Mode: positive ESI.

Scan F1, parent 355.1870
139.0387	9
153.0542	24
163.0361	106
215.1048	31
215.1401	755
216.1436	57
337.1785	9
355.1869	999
Ion C20H28NaO4+, likely [M+Na]+ of C20H28O4; structure open. RT = 5.3 min.
Peaks:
163.0361 = C7H8NaO3+
215.1401 = C13H20NaO+
355.1869 = C20H28NaO4+ precursor

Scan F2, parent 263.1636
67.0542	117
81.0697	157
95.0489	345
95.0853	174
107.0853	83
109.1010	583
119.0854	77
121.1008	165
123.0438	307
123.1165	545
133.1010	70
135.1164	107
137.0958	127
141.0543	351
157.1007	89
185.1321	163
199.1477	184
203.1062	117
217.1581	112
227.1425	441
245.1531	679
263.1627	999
Ion C16H23O3+, likely [M+H]+ of C16H22O3; structure open. RT = 5.3 min.
Peaks:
67.0542 = C5H7+
81.0697 = C6H9+
95.0489 = C6H7O+
95.0853 = C7H11+
107.0853 = C8H11+
109.1010 = C8H13+
119.0854 = C9H11+
123.0438 = C7H7O2+
123.1165 = C9H15+
133.1010 = C10H13+
135.1164 = C10H15+
137.0958 = C9H13O+
141.0543 = C7H9O3+
157.1007 = C12H13+
185.1321 = C14H17+
199.1477 = C15H19+
203.1062 = C13H15O2+
217.1581 = C15H21O+
227.1425 = C16H19O+
245.1531 = C16H21O2+
263.1627 = C16H23O3+ precursor

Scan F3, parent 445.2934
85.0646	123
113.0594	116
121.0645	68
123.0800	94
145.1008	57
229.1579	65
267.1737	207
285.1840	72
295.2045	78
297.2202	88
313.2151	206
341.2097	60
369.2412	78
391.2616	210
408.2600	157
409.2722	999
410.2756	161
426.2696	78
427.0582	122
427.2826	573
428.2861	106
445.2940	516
The ion is C27H41O5+. RT = 5.3 min.
Peaks:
85.0646 = C5H9O+
113.0594 = C6H9O2+
121.0645 = C8H9O+
123.0800 = C8H11O+
145.1008 = C11H13+
229.1579 = C16H21O+
267.1737 = C19H23O+
285.1840 = C19H25O2+
295.2045 = C21H27O+
297.2202 = C21H29O+
313.2151 = C21H29O2+
341.2097 = C22H29O3+
369.2412 = C24H33O3+
391.2616 = C27H35O2+
409.2722 = C27H37O3+
427.2826 = C27H39O4+
445.2940 = C27H41O5+ precursor

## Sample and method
Source: Alternaria
Instrument: Q Exactive
Study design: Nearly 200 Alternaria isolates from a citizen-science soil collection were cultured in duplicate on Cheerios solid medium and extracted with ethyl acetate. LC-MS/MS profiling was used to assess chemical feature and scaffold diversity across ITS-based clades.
Time: 3 weeks
Material: fungal culture extract
Method: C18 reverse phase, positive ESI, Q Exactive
Extract: ethyl acetate
Title: Chemical and Genetic Fungal Diversity
Tags: LCMS, ALTERNARIA
